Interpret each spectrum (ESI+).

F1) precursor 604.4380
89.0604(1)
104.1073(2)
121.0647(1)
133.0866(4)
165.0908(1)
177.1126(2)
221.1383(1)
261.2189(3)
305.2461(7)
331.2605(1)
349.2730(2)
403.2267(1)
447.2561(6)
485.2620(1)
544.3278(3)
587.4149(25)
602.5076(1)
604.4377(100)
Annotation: Ion C32H62NO9+, likely [M+NH4]+ of C32H58O9; structure open. Confidence 0.95. tR 1.7 min.
Possible structures for C32H58O9 [M+NH4]+ (probability): 13% CCCCCCCCCCc1ccc(OCCOCCOCCOCCOCCOCCOCCOCCO)cc1 (in silico); 87% other
Peaks: 165.0908 = C10H13O2+; 305.2461 = C20H33O2+; 447.2561 = C22H39O9+; 587.4149 = C32H59O9+; 604.4377 = C32H62NO9+ precursor

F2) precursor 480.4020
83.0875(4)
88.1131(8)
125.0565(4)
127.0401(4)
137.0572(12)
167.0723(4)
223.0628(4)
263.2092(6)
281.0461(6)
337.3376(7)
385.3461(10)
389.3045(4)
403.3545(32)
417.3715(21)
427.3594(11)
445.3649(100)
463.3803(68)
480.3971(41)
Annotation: Ion C29H54NO4+, likely [M+NH4]+ of C29H50O4; structure open. Confidence 0.94. tR 5.0 min.
Possible structures for C29H50O4 [M+NH4]+ (probability): 11% Alpha-Tocospiro A, CC(=O)C1(O)C(C)=C(C)C(=O)C12CCC(C)(CCCC(C)CCCC(C)CCCC(C)C)O2; 7% CC(=O)C12OC(C)(CCCC(C)CCCC(C)CCCC(C)C)CCC1(O)C(=O)C(C)=C2C; 82% other
Peaks: 385.3461 = C27H45O+; 403.3545 = C27H47O2+; 417.3715 = C28H49O2+; 427.3594 = C29H47O2+; 445.3649 = C29H49O3+; 463.3803 = C29H51O4+

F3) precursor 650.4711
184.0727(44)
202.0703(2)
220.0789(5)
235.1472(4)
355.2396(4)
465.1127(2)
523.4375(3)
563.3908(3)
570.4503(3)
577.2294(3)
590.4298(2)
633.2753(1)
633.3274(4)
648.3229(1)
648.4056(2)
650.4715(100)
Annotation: Lipid: PC 26:0 (C34H68NO8P, [M+H]+). Only the total of carbons and double bonds is known. tR 4.5 min.
Peaks: 184.0727 = C5H15NO4P+; 202.0703 = C8H12NO5+; 355.2396 = C20H36O3P+; 523.4375 = C32H59O5+; 570.4503 = C29H65NO7P+; 650.4715 = C34H69NO8P+ precursor

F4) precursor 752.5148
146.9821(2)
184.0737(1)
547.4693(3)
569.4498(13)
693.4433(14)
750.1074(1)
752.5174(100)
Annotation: Ion C40H76NNaO8P+, likely [M+Na]+ of C40H76NO8P; structure open. Confidence 0.95. tR 5.6 min.
Peaks: 146.9821 = C2H5NaO4P+; 693.4433 = C37H67NaO8P+; 752.5174 = C40H76NNaO8P+ precursor

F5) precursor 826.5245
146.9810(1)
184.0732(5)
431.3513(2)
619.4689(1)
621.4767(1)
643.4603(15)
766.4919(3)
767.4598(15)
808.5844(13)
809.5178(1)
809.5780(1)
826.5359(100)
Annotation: Ion C46H78NNaO8P+, likely [M+Na]+ of C46H78NO8P; structure open. Class: Glycerophospholipids. Confidence 0.97. tR 5.4 min.
Peaks: 146.9810 = C2H5NaO4P+; 766.4919 = C44H72NaO7P+•; 767.4598 = C43H69NaO8P+; 826.5359 = C46H78NNaO8P+ precursor

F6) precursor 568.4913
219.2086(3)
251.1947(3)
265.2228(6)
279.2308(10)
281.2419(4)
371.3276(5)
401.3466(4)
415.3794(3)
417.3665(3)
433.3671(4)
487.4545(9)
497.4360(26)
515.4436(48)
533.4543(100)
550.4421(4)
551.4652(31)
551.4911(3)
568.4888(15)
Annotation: Tentative composition C34H66NO5+. Confidence 0.58. tR 3.3 min.
Peaks: 279.2308 = C18H31O2+; 487.4545 = C33H59O2+; 497.4360 = C34H57O2+; 515.4436 = C34H59O3+; 533.4543 = C34H61O4+; 551.4652 = C34H63O5+; 568.4888 = C34H66NO5+ precursor

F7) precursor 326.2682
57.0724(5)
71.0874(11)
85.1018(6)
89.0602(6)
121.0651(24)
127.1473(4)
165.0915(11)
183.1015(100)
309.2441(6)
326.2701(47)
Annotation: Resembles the [M+NH4]+ spectrum of MG 18:3 (m/z 370.2952); the precursor differs by -C2H4O. That gives C19H32O3 ([M+NH4]+). The formula is firmer than the structure. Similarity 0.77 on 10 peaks. tR 1.7 min.
Peaks: 85.1018 = C6H13+; 121.0651 = C8H9O+; 165.0915 = C10H13O2+; 183.1015 = C10H15O3+; 326.2701 = C19H36NO3+ precursor

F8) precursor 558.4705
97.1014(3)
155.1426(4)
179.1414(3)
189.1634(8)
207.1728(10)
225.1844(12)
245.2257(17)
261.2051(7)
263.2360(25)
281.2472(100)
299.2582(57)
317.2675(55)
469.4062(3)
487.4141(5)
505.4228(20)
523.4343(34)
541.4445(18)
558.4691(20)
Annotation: Tentative composition C32H64NO6+. Confidence 0.89. tR 1.9 min.
Peaks: 189.1634 = C14H21+; 225.1844 = C14H25O2+; 245.2257 = C18H29+; 261.2051 = C14H29O4+; 263.2360 = C18H31O+; 281.2472 = C18H33O2+; 299.2582 = C18H35O3+; 317.2675 = C18H37O4+; 487.4141 = C32H55O3+; 505.4228 = C32H57O4+; 523.4343 = C32H59O5+; 541.4445 = C32H61O6+; 558.4691 = C32H64NO6+ precursor

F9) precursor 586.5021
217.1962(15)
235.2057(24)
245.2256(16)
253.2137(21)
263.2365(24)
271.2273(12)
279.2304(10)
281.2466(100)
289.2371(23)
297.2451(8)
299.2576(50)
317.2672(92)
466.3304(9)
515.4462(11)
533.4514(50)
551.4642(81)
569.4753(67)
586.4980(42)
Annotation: Ion C34H68NO6+, likely [M+NH4]+ of C34H64O6; structure open. Confidence 0.95. tR 2.3 min.
Peaks: 217.1962 = C16H25+; 235.2057 = C16H27O+; 245.2256 = C18H29+; 263.2365 = C18H31O+; 271.2273 = C16H31O3+; 279.2304 = C18H31O2+; 281.2466 = C18H33O2+; 289.2371 = C16H33O4+; 299.2576 = C18H35O3+; 317.2672 = C18H37O4+; 515.4462 = C34H59O3+; 551.4642 = C34H63O5+; 569.4753 = C34H65O6+; 586.4980 = C34H68NO6+ precursor

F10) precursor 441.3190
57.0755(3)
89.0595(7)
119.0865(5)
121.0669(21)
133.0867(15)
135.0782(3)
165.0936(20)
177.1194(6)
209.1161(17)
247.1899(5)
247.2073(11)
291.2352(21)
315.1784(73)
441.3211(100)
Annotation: Ion C25H45O6+, likely [M+H]+ of C25H44O6; structure open. Class: Benzene and substituted derivatives. Confidence 0.91. tR 1.6 min.
Possible structures for C25H44O6 [M+H]+ (probability): 23% CCCCCCC(C)(C)c1ccc(OCCOCCOCCOCCOCCO)cc1; 22% CCCCCCCCCc1ccc(OCCOCCOCCOCCOCCO)cc1; 55% other
Peaks: 119.0865 = C9H11+; 209.1161 = C12H17O3+; 247.1899 = C13H27O4+; 247.2073 = C17H27O+; 315.1784 = C16H27O6+; 441.3211 = C25H45O6+ precursor

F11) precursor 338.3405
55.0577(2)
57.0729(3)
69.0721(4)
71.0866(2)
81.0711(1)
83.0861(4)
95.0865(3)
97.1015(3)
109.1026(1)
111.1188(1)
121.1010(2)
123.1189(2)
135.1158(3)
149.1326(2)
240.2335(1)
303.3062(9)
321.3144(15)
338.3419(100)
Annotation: The ion is C22H44NO+. Class: Fatty Acyls. Confidence 1.00. tR 4.6 min.
Peaks: 71.0866 = C5H11+; 83.0861 = C6H11+; 95.0865 = C7H11+; 97.1015 = C7H13+; 121.1010 = C9H13+; 135.1158 = C10H15+; 149.1326 = C11H17+; 240.2335 = C15H30NO+; 303.3062 = C22H39+; 321.3144 = C22H41O+; 338.3419 = C22H44NO+ precursor

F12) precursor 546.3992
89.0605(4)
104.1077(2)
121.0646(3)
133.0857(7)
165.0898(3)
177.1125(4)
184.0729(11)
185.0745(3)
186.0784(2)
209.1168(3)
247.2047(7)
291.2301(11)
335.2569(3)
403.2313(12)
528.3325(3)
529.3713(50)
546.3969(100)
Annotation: Ion C29H56NO8+, likely [M+NH4]+ of C29H52O8; structure open. Class: Benzene and substituted derivatives. Confidence 0.99. tR 1.4 min.
Possible structures for C29H52O8 [M+NH4]+ (probability): 31% CCCCCCC(C)(C)c1ccc(OCCOCCOCCOCCOCCOCCOCCO)cc1; 15% CCCCCCCCCc1ccc(OCCOCCOCCOCCOCCOCCOCCO)cc1; 5% CCC(C)CCC(CC)c1ccc(OCCOCCOCCOCCOCCOCCOCCO)cc1; 4% CC(C)CCCCCCc1ccc(OCCOCCOCCOCCOCCOCCOCCO)cc1; 45% other
Peaks: 121.0646 = C8H9O+; 184.0729 = C9H12O4+•; 209.1168 = C12H17O3+; 247.2047 = C17H27O+; 291.2301 = C19H31O2+; 403.2313 = C20H35O8+; 529.3713 = C29H53O8+; 546.3969 = C29H56NO8+ precursor

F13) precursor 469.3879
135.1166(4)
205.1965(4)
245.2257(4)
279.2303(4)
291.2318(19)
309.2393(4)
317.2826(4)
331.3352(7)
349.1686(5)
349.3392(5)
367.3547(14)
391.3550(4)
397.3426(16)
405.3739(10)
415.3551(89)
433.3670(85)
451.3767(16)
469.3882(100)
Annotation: Ion C28H53O5+, likely [M+H]+ of C28H52O5; structure open. Confidence 0.86. tR 1.5 min.
Peaks: 135.1166 = C10H15+; 245.2257 = C18H29+; 279.2303 = C18H31O2+; 331.3352 = C24H43+; 367.3547 = C24H47O2+; 391.3550 = C26H47O2+; 405.3739 = C27H49O2+; 415.3551 = C28H47O2+; 433.3670 = C28H49O3+; 451.3767 = C28H51O4+; 469.3882 = C28H53O5+ precursor

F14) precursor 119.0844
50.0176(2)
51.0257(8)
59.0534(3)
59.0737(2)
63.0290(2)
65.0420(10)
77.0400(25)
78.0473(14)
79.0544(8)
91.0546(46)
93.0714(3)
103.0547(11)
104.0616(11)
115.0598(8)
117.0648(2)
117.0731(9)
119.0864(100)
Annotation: The ion is C9H11+. Class: Benzene and substituted derivatives. May be an in-source fragment. Confidence 1.00. tR 1.6 min.
Peaks: 78.0473 = C6H6+•; 79.0544 = C6H7+; 91.0546 = C7H7+; 103.0547 = C8H7+; 104.0616 = C8H8+•; 119.0864 = C9H11+ precursor

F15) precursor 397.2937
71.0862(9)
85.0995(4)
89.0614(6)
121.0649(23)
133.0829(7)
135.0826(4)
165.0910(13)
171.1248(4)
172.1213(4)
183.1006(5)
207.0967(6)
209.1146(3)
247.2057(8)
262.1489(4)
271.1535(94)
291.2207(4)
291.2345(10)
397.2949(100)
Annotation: Ion C23H41O5+, likely [M+H]+ of C23H40O5; structure open. Confidence 0.96. tR 1.6 min.
Possible structures for C23H40O5 [M+H]+ (probability): 30% CCCCCCC(C)(C)c1ccc(OCCOCCOCCOCCO)cc1; 20% nonoxynol 4, CCCCCCCCCc1ccc(OCCOCCOCCOCCO)cc1; 3% CC(C)CCCCCCc1ccc(OCCOCCOCCOCCO)cc1; 47% other
Peaks: 71.0862 = C5H11+; 121.0649 = C8H9O+; 165.0910 = C10H13O2+; 183.1006 = C10H15O3+; 247.2057 = C17H27O+; 271.1535 = C14H23O5+; 397.2949 = C23H41O5+ precursor

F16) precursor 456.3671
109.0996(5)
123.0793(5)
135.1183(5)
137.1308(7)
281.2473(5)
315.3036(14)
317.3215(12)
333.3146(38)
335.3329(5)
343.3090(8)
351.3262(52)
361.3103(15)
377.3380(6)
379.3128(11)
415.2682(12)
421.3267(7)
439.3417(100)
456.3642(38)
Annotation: Ion C26H50NO5+, likely [M+NH4]+ of C26H46O5; structure open. Confidence 0.96. tR 4.0 min.
Possible structures for C26H46O5 [M+NH4]+ (probability): 46% CCCCCCCCCCCCCCCCCC=C1CC(CO)(COC(C)=O)OC1=O; 54% other
Peaks: 281.2473 = C18H33O2+; 315.3036 = C23H39+; 317.3215 = C23H41+; 333.3146 = C23H41O+; 335.3329 = C23H43O+; 351.3262 = C23H43O2+; 361.3103 = C24H41O2+; 439.3417 = C26H47O5+; 456.3642 = C26H50NO5+ precursor

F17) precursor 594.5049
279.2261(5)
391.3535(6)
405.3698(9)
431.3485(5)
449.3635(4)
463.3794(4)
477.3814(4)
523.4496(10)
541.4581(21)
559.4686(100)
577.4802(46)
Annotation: Ion C36H68NO5+, likely [M+NH4]+ of C36H64O5; structure open. Confidence 0.86. tR 3.0 min.
Peaks: 463.3794 = C29H51O4+; 523.4496 = C36H59O2+; 541.4581 = C36H61O3+; 559.4686 = C36H63O4+; 577.4802 = C36H65O5+

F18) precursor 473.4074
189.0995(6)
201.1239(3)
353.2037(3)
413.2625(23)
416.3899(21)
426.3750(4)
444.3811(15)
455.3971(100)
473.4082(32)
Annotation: The ion is C30H53N2O2+. Confidence 0.98. tR 4.3 min.
Peaks: 416.3899 = C28H50NO+; 444.3811 = C29H50NO2+; 455.3971 = C30H51N2O+; 473.4082 = C30H53N2O2+ precursor

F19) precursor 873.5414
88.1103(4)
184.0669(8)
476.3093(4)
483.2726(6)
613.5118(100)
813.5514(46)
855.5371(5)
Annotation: Lipid PI 37:4 (C46H81O13P, [M+H]+); chains and positions are not fixed. Confidence 0.94. tR 5.7 min.
Peaks: 483.2726 = C22H44O9P+; 855.5371 = C46H80O12P+

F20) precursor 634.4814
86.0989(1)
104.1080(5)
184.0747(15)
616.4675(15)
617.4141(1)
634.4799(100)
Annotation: Ion C34H69NO7P+, likely [M+H]+ of C34H68NO7P; structure open. Class: Glycerophospholipids. Confidence 0.97. tR 5.1 min.
Peaks: 104.1080 = C5H14NO+; 184.0747 = C12H10NO+; 616.4675 = C34H67NO6P+; 634.4799 = C34H69NO7P+ precursor

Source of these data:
Source: Homo sapiens
Study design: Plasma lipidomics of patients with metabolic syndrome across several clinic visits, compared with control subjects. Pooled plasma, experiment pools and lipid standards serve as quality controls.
Run details: clinical group: control; material: plasma
Project: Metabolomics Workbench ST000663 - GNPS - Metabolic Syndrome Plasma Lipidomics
